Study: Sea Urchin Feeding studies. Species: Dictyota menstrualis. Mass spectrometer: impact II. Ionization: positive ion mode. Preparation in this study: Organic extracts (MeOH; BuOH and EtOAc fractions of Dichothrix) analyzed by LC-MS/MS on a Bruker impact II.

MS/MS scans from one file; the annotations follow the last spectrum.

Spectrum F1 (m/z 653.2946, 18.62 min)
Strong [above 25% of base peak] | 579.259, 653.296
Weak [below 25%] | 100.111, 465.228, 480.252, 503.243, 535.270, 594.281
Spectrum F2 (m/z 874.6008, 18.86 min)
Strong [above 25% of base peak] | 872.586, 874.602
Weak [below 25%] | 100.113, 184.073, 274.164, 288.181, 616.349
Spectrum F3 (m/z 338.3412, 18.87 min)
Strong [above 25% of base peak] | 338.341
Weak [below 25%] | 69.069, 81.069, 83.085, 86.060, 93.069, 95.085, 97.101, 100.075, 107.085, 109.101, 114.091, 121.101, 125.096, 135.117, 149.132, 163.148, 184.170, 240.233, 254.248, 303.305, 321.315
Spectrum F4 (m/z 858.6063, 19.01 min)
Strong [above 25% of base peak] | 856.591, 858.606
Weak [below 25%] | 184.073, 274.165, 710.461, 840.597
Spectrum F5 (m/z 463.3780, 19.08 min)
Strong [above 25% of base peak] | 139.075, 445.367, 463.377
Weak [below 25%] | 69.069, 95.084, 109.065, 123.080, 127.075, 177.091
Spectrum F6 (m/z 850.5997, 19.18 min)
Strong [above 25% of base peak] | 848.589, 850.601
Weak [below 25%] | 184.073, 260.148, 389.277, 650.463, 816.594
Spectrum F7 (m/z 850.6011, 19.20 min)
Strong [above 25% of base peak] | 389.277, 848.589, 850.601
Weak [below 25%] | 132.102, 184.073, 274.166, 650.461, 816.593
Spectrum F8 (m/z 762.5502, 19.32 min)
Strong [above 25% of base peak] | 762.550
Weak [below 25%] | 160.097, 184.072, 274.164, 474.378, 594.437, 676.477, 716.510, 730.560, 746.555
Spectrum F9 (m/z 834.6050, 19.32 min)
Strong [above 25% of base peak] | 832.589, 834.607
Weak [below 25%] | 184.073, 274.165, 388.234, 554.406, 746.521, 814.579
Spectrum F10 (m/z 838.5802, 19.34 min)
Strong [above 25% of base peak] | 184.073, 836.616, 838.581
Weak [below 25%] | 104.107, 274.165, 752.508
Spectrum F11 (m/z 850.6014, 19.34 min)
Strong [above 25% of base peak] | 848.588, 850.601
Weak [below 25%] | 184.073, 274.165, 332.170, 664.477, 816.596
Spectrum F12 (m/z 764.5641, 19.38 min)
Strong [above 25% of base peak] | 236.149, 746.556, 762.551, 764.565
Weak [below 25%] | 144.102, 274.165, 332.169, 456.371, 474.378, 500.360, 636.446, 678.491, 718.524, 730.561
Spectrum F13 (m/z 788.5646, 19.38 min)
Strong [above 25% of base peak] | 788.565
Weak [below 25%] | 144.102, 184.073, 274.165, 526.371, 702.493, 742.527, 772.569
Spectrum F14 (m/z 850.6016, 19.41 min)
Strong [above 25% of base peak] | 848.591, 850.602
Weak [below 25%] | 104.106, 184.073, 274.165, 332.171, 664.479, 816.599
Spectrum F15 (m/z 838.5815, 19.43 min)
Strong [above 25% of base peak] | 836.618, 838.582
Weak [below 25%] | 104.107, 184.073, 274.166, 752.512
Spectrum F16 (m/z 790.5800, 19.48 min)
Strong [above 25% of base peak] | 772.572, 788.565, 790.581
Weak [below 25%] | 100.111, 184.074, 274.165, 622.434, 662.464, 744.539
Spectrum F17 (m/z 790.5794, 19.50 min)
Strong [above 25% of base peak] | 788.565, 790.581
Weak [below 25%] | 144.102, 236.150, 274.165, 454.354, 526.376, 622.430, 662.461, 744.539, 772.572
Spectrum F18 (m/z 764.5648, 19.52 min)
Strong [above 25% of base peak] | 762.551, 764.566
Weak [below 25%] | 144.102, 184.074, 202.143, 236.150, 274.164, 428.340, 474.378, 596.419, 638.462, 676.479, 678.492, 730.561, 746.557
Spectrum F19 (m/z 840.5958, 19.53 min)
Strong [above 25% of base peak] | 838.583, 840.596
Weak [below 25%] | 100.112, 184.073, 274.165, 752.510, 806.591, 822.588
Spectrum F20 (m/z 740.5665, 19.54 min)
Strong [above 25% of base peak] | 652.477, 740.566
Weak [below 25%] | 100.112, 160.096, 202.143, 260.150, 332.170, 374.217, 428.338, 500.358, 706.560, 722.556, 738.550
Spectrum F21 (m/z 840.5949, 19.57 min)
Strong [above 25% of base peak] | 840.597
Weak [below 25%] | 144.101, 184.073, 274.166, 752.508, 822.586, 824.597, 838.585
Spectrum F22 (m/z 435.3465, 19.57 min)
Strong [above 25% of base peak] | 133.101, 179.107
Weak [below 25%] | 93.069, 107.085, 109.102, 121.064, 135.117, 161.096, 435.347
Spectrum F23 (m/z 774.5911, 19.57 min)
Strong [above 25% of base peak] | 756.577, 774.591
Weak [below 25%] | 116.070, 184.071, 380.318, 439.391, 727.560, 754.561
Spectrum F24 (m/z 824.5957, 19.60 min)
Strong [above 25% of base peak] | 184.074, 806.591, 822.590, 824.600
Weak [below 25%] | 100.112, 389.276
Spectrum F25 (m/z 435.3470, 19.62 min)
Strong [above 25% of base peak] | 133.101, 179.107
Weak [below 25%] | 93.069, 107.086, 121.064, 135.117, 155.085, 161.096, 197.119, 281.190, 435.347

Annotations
F1 (653.2946): C37H41N4O7+; most likely C37H40N4O7 as [M+H]+. No structure assigned.
Annotated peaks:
m/z 653.296 C37H41N4O7+ (precursor)
m/z 579.259 C34H35N4O5+ loss of C3H6O2
m/z 480.252 C32H34NO3+ loss of C5H7N3O4
Chance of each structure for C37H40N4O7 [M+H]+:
C=Cc1c(C)c2cc3nc(c4c5nc(cc6[nH]c(cc1[nH]2)c(C)c6CC)C(C)=C5C(=O)OC4(OC)C(=O)OC)C(CCC(=O)OC)C3C, p=0.30
C=Cc1c2[nH]c(c1C)C=C1N=C(C(=C(O)C(=O)OC)C3=NC(=CC4=NC(=C2)C(C)=C4CC)C(C)=C3C(=O)OC)C(CCC(=O)OC)C1C, p=0.24
CCC1=C(C=O)c2cc3[nH]c(cc4nc(c5c6[nH]c(cc1n2)c(C)c6C(=O)C5(OC)C(=O)OC)C(CCC(=O)OC)C4C)c(C)c3CC (in silico), p=0.03
something else, p=0.43
F2 (874.6008): No annotation.
F3 (338.3412): Tentative: FA 22:1 amide (C22H43NO, [M+H]+).
Annotated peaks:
m/z 338.341 C22H44NO+ (precursor)
m/z 321.315 C22H41O+ loss of NH3
m/z 303.305 C22H39+ loss of H2O + NH3
m/z 149.132 C11H17+ loss of C11H27NO
m/z 135.117 C10H15+
m/z 114.091 C6H12NO+
m/z 109.101 C8H13+
m/z 107.085 C8H11+
m/z 100.075 C5H10NO+
m/z 97.101 C7H13+
m/z 95.085 C7H11+
m/z 93.069 C7H9+
m/z 83.085 C6H11+
m/z 81.069 C6H9+
m/z 69.069 C5H9+
F4 (858.6063): Unassigned.
F5 (463.3780): C29H51O4+; most likely C29H50O4 as [M+H]+. No structure assigned.
Annotated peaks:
m/z 463.377 C29H51O4+ (precursor)
m/z 445.367 C29H49O3+ loss of H2O
m/z 177.091 C11H13O2+
m/z 139.075 C8H11O2+
m/z 127.075 C7H11O2+
m/z 123.080 C8H11O+
m/z 109.065 C7H9O+
m/z 69.069 C5H9+
Chance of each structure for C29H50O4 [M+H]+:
Alpha-Tocospiro A, CC(=O)C1(O)C(C)=C(C)C(=O)C12CCC(C)(CCCC(C)CCCC(C)CCCC(C)C)O2, p=0.15
CC(=O)C12OC(C)(CCCC(C)CCCC(C)CCCC(C)C)CCC1(O)C(=O)C(C)=C2C, p=0.09
CC1=C(CCC(C)(O)CCCC(C)CCCC(C)CCCC(C)C)C(=O)C2(C)OC2(C)C1=O, p=0.05
CC1=C(C)C(=O)C2(C)OC(C)(CCCC(C)CCCC(C)CCCC(C)C)CCC2(O)C1=O, p=0.04
CC1=C(C)C(=O)C2(CCC(C)(O)CCCC(C)CCCC(C)CCCC(C)C)OC2(C)C1=O, p=0.04
something else, p=0.63
F6 (850.5997): No confident match or formula.
F7 (850.6011): Not annotated.
F8 (762.5502): Not annotated.
F9 (834.6050): No confident match or formula.
F10 (838.5802): Not annotated.
F11 (850.6014): No confident match or formula.
F12 (764.5641): Not annotated.
F13 (788.5646): No confident match or formula.
F14 (850.6016): No confident match or formula.
F15 (838.5815): No annotation.
F16 (790.5800): No confident match or formula.
F17 (790.5794): No annotation.
F18 (764.5648): No confident match or formula.
F19 (840.5958): No confident match or formula.
F20 (740.5665): Ion C42H78NO9+; neutral C42H77NO9, RDBE 5; structure open.
Annotated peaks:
m/z 740.566 C42H78NO9+ (precursor)
m/z 722.556 C42H76NO8+ loss of H2O
m/z 652.477 C37H66NO8+ loss of C5H12O
m/z 500.358 C27H50NO7+
m/z 428.338 C24H46NO5+
m/z 374.217 C18H32NO7+
m/z 332.170 C15H26NO7+
m/z 260.150 C12H22NO5+
m/z 202.143 C10H20NO3+
m/z 160.096 C7H14NO3+
m/z 100.112 C6H14N+
F21 (840.5949): Unknown.
F22 (435.3465): Ion formula C27H47O4+; adduct and structure open.
Annotated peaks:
m/z 435.347 C27H47O4+ (precursor)
m/z 179.107 C11H15O2+
m/z 161.096 C11H13O+
m/z 135.117 C10H15+
m/z 121.064 C8H9O+
m/z 107.085 C8H11+
m/z 93.069 C7H9+
F23 (774.5911): No annotation.
F24 (824.5957): No annotation.
F25 (435.3470): Ion formula C27H47O4+; adduct and structure open.
Annotated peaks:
m/z 435.347 C27H47O4+ (precursor)
m/z 179.107 C11H15O2+
m/z 161.096 C11H13O+
m/z 135.117 C10H15+
m/z 121.064 C8H9O+
m/z 107.086 C8H11+
m/z 93.069 C7H9+
